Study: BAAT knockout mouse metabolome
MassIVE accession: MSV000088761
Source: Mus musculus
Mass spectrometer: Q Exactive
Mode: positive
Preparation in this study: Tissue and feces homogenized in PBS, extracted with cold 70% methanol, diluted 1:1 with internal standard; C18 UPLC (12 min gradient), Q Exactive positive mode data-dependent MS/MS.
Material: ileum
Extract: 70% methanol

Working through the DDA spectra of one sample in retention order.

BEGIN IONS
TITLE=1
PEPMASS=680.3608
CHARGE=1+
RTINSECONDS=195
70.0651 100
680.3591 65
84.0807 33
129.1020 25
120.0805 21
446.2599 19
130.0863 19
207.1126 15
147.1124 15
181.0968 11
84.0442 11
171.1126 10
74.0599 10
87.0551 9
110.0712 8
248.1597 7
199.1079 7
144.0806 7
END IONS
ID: Peaks explained: 446.2599 C19H36N5O7+, 130.0863 C6H12NO2+, 129.1020 C6H13N2O+, 120.0805 C8H10N+, 84.0807 C5H10N+, 70.0651 C4H8N+. Likely formula C31H49N7O10 ([M+H]+, ion C31H50N7O10+). Estimated probability 0.96.
Structure candidates for C31H49N7O10 [M+H]+, most likely first: CC(O)C(NC(=O)C(NC(=O)C1CCCN1C(=O)C(Cc1ccccc1)NC(=O)C(N)CO)C(C)O)C(=O)NC(CCCCN)C(=O)O (in silico) 19%; something else 81%

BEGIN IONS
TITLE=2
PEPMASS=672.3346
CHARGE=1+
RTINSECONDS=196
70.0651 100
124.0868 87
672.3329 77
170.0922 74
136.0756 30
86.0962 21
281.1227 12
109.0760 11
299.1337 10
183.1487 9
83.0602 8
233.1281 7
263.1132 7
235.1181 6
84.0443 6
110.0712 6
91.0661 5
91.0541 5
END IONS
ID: Fragment formulas: 281.1227 C11H21O8+, 170.0922 C7H12N3O2+, 136.0756 C8H10NO+, 124.0868 C6H10N3+, 86.0962 C5H12N+, 70.0651 C4H8N+. Likely formula C32H45N7O9 ([M+H]+, ion C32H46N7O9+). Estimated probability 0.98.

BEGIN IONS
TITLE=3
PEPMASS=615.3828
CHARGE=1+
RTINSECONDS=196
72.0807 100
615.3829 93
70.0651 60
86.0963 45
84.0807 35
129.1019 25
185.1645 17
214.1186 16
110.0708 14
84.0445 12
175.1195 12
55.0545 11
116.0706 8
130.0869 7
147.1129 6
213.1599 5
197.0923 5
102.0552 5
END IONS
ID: Fragments: 185.1645 C10H21N2O+, 129.1019 C6H13N2O+, 86.0963 C5H12N+, 84.0807 C5H10N+, 72.0807 C4H10N+, 70.0651 C4H8N+. Likely formula C27H50N8O8 ([M+H]+, ion C27H51N8O8+). Estimated probability 0.93.
Structure candidates for C27H50N8O8 [M+H]+, most likely first: CC(C)C(N)C(=O)NC(CC(N)=O)C(=O)NC(C(=O)NCC(=O)NC(C(=O)NC(CCCCN)C(=O)O)C(C)C)C(C)C (in silico) 11%; something else 89%

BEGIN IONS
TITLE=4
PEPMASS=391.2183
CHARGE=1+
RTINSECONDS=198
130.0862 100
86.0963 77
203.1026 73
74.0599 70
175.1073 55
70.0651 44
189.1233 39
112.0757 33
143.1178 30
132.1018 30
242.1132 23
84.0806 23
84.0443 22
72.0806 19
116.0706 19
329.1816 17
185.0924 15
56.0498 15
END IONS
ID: Likely formula C16H30N4O7 ([M+H]+, ion C16H31N4O7+). Estimated probability 0.95.
Structure candidates for C16H30N4O7 [M+H]+, most likely first: CCC(C)C(NC(=O)CNC(=O)C(NC(=O)C(N)C(C)O)C(C)O)C(=O)O (in silico) 5%; CC(C)CC(NC(=O)CNC(=O)C(NC(=O)C(N)C(C)O)C(C)O)C(=O)O (in silico) 5%; something else 90%

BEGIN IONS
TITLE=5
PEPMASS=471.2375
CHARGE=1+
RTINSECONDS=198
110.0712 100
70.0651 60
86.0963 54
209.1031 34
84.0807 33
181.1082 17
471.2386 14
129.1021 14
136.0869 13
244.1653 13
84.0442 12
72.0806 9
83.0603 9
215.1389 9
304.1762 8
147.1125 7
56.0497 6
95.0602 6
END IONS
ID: Likely formula C20H34N6O5S ([M+H]+, ion C20H35N6O5S+). Estimated probability 0.91.
Structure candidates for C20H34N6O5S [M+H]+, most likely first: CSCCC(NC(=O)C(CC(C)C)NC(=O)C(C)NC(=O)C(N)Cc1cnc[nH]1)C(=O)O (in silico) 10%; CCC(C)C(NC(=O)C(C)NC(=O)C(N)Cc1cnc[nH]1)C(=O)NC(CCSC)C(=O)O (in silico) 5%; something else 85%

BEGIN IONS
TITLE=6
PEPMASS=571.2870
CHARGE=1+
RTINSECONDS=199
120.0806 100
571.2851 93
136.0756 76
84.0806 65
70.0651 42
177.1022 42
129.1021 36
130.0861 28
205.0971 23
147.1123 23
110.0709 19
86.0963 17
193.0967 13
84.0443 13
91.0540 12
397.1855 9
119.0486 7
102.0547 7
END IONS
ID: Likely formula C28H38N6O7 ([M+H]+, ion C28H39N6O7+). Class: Polypeptides. Estimated probability 0.99.
Structure candidates for C28H38N6O7 [M+H]+, most likely first: NCCCCC(NC(=O)C(Cc1ccc(O)cc1)NC(=O)CNC(=O)C(Cc1ccccc1)NC(=O)CN)C(=O)O (in silico) 22%; NCCCCC(NC(=O)C(Cc1ccccc1)NC(=O)CNC(=O)CNC(=O)C(N)Cc1ccc(O)cc1)C(=O)O 3%; something else 75%

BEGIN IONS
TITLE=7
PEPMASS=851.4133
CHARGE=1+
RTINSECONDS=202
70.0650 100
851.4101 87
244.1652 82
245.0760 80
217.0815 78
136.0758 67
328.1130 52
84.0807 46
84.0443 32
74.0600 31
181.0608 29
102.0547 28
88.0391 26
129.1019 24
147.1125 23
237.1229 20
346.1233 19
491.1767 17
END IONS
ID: Likely formula C38H58N8O14 ([M+H]+, ion C38H59N8O14+). Estimated probability 0.94.
Structure candidates for C38H58N8O14 [M+H]+, most likely first: CC(C)C(NC(=O)C(Cc1ccc(O)cc1)NC(=O)C(NC(=O)C(CCC(=O)O)NC(=O)C(N)CC(=O)O)C(C)O)C(=O)N1CCCC1C(=O)NC(CCCCN)C(=O)O (in silico) 15%; something else 85%

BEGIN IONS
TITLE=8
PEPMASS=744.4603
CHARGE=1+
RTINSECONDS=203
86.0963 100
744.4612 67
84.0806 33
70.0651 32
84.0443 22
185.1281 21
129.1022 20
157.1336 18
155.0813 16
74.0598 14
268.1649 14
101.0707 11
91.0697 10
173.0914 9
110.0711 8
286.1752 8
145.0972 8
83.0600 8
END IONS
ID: Ion formula C33H62N9O10+; adduct and structure open. Class: Polypeptides. Estimated probability 0.95.

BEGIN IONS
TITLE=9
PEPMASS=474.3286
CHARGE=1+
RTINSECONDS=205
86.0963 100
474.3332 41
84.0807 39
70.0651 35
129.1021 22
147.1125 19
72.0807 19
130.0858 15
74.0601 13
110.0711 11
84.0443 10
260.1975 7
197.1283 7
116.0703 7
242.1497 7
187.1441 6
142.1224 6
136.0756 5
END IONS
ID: Likely formula C22H43N5O6 ([M+H]+, ion C22H44N5O6+). Estimated probability 0.96.

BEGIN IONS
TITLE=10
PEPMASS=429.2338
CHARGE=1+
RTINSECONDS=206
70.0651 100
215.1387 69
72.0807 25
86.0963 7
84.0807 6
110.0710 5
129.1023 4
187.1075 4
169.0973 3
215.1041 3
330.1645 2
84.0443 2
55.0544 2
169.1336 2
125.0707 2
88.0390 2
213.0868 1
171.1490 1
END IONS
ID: Fragment formulas: 215.1387 C10H19N2O3+, 86.0963 C5H12N+, 72.0807 C4H10N+, 70.0651 C4H8N+. Likely formula C19H32N4O7 ([M+H]+, ion C19H33N4O7+). Estimated probability 0.99.
Structure candidates for C19H32N4O7 [M+H]+, most likely first: CC(C)C(N)C(=O)NC(CC(=O)O)C(=O)N1CCCC1C(=O)NC(C(=O)O)C(C)C (in silico) 22%; something else 78%

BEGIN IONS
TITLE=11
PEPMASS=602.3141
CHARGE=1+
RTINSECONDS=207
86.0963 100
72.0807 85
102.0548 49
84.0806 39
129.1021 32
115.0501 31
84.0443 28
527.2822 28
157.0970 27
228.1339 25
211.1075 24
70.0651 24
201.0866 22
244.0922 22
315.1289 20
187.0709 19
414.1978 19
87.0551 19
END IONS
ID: Fragment formulas: 102.0548 C4H8NO2+, 86.0963 C5H12N+, 72.0807 C4H10N+. Likely formula C25H43N7O10 ([M+H]+, ion C25H44N7O10+). Estimated probability 0.97.

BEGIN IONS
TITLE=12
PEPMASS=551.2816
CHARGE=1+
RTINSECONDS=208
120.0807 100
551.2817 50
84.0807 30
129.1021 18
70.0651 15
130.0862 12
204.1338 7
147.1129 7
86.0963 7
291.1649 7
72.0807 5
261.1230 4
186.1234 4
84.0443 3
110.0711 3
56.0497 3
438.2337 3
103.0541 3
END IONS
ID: Peaks explained: 129.1021 C6H13N2O+, 120.0807 C8H10N+, 84.0807 C5H10N+, 70.0651 C4H8N+. Ion formula C25H39N6O8+; adduct and structure open. Class: Polypeptides. Estimated probability 0.99.

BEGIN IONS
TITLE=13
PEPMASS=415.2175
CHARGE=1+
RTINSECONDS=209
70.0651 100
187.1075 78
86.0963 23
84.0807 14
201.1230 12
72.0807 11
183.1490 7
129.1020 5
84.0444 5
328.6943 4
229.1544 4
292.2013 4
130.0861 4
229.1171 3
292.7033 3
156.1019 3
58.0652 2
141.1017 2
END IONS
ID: Fragments: 187.1075 C8H15N2O3+, 70.0651 C4H8N+. Likely formula C18H30N4O7 ([M+H]+, ion C18H31N4O7+). Estimated probability 0.97.

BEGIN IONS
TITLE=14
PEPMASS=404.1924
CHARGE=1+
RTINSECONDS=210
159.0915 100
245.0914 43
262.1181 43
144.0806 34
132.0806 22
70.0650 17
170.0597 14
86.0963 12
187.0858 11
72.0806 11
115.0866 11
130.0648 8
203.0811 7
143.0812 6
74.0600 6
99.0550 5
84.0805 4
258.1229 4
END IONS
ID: Peaks explained: 245.0914 C13H13N2O3+, 159.0915 C10H11N2+. Likely formula C19H25N5O5 ([M+H]+, ion C19H26N5O5+). Estimated probability 0.97.
Structure candidates for C19H25N5O5 [M+H]+, most likely first: CC(N)C(=O)NC(C)C(=O)NC(Cc1c[nH]c2ccccc12)C(=O)NCC(=O)O (in silico) 22%; something else 78%

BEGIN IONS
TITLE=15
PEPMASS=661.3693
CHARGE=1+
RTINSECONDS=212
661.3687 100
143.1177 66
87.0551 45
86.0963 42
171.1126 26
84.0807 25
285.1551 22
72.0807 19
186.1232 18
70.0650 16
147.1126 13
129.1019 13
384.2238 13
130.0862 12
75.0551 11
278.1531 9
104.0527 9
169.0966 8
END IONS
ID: Likely formula C28H52N8O8S ([M+H]+, ion C28H53N8O8S+). Estimated probability 0.91.

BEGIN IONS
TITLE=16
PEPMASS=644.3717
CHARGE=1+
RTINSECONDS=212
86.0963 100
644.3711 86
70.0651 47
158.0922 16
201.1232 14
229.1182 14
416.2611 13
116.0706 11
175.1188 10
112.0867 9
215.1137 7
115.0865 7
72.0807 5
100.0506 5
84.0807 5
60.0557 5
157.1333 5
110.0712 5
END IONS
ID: Likely formula C27H49N9O9 ([M+H]+, ion C27H50N9O9+). Estimated probability 0.99.

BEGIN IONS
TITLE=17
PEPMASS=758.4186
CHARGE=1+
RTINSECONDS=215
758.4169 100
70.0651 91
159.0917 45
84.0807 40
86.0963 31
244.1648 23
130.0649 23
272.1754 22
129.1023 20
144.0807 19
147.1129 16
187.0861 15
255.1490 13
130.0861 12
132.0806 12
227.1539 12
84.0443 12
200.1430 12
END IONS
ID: Likely formula C36H55N9O9 ([M+H]+, ion C36H56N9O9+). Estimated probability 0.95.

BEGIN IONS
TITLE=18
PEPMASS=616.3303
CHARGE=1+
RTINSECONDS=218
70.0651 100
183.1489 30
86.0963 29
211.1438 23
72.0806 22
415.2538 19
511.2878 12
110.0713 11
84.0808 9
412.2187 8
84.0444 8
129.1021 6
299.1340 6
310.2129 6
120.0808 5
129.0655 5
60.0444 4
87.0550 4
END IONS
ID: Peaks explained: 183.1489 C10H19N2O+, 86.0963 C5H12N+, 70.0651 C4H8N+. Likely formula C26H45N7O10 ([M+H]+, ion C26H46N7O10+). Class: Polypeptides. Estimated probability 0.97.

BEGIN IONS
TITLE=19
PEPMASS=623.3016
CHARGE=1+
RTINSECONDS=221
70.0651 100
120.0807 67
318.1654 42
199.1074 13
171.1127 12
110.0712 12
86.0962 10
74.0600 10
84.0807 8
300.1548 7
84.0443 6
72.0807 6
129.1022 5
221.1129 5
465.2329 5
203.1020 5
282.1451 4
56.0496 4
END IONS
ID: Likely formula C28H42N6O10 ([M+H]+, ion C28H43N6O10+). Estimated probability 0.98.

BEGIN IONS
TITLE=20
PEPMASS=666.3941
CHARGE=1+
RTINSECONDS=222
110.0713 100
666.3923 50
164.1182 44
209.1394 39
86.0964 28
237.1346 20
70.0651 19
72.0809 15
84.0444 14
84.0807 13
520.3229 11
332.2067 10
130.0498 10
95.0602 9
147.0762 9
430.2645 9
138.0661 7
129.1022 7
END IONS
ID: Likely formula C30H51N9O8 ([M+H]+, ion C30H52N9O8+). Estimated probability 0.93.

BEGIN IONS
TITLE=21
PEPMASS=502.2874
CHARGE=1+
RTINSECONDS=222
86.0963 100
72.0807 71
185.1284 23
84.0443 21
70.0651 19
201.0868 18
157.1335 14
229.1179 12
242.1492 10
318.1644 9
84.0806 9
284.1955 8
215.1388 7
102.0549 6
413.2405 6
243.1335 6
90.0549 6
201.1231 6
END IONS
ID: Main product ions: 86.0963 C5H12N+, 72.0807 C4H10N+. Likely formula C22H39N5O8 ([M+H]+, ion C22H40N5O8+). Class: Carboxylic acids and derivatives. Estimated probability 0.98.

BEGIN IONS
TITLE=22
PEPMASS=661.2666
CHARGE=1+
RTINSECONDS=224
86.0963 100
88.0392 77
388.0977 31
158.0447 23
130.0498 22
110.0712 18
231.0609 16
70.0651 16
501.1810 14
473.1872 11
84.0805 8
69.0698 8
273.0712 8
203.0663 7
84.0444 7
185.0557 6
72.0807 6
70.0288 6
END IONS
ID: Likely formula C26H40N6O14 ([M+H]+, ion C26H41N6O14+). Estimated probability 0.92.
Structure candidates for C26H40N6O14 [M+H]+, most likely first: CCC(C)C(NC(=O)C(CC(=O)O)NC(=O)C(CC(=O)O)NC(=O)C(CC(=O)O)NC(C)=O)C(=O)NC(C)C(=O)NC(C)C(=O)O (in silico) 20%; something else 80%

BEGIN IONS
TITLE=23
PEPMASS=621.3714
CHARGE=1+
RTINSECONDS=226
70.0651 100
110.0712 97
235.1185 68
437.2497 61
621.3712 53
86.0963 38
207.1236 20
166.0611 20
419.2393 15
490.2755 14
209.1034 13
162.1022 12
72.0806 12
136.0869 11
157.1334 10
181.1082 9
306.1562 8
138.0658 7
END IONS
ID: Likely formula C29H48N8O7 ([M+H]+, ion C29H49N8O7+). Class: Polypeptides. Estimated probability 0.98.

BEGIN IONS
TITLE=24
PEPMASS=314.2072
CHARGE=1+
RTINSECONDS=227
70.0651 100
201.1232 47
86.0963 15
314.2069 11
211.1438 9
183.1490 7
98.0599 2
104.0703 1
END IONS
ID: Fragment formulas: 211.1438 C11H19N2O2+, 201.1232 C9H17N2O3+, 86.0963 C5H12N+, 70.0651 C4H8N+. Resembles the [M+H]+ spectrum of diprotin A (CCC(C)C(N)C(=O)N1CCCC1C(=O)NC(C(=O)O)C(C)CC, m/z 342.2387); the precursor differs by -C2H4. (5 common, 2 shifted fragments) Formula C15H27N3O4, [M+H]+.

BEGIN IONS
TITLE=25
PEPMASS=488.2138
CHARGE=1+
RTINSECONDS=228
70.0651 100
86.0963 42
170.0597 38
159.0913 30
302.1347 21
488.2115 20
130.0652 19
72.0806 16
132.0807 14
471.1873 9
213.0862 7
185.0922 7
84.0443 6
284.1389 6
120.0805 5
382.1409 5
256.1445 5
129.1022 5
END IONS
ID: Likely formula C23H29N5O7 ([M+H]+, ion C23H30N5O7+). Estimated probability 0.96.
Structure candidates for C23H29N5O7 [M+H]+, most likely first: CC(NC(=O)C(CC(=O)O)NC(=O)C1CCCN1C(=O)C(N)Cc1c[nH]c2ccccc12)C(=O)O (in silico) 23%; something else 77%

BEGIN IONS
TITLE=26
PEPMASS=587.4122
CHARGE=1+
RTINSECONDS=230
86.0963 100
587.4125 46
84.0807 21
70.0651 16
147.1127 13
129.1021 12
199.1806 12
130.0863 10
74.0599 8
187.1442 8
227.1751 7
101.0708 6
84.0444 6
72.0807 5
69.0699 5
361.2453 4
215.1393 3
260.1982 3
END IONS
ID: Likely formula C28H54N6O7 ([M+H]+, ion C28H55N6O7+). Estimated probability 0.94.

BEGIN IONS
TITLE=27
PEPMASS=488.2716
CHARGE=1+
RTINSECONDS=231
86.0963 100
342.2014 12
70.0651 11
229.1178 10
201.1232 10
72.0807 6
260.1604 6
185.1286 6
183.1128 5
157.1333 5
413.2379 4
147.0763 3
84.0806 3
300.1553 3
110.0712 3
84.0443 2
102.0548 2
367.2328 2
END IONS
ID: Likely formula C21H37N5O8 ([M+H]+, ion C21H38N5O8+). Estimated probability 0.99.

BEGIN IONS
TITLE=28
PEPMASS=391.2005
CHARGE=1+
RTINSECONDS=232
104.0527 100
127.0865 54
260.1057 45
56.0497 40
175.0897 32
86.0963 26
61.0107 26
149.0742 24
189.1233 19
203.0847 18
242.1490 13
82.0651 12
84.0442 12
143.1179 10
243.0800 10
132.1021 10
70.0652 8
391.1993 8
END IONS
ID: Likely formula C16H30N4O5S ([M+H]+, ion C16H31N4O5S+). Estimated probability 0.96.

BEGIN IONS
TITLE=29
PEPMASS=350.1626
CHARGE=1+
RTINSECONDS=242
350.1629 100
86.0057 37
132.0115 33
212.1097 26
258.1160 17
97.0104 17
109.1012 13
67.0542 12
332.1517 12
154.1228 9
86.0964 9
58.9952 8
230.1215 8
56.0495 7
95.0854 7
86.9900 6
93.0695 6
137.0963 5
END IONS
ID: Main product ions: 132.0115 C4H6NO2S+, 86.0057 C3H4NS+. Likely formula C15H27NO6S ([M+H]+, ion C15H28NO6S+). Estimated probability 0.90.
Structure candidates for C15H27NO6S [M+H]+, most likely first: O=C(CCCCCCCC1NC(C(=O)O)CS1)OCC(O)CO (in silico) 22%; something else 78%
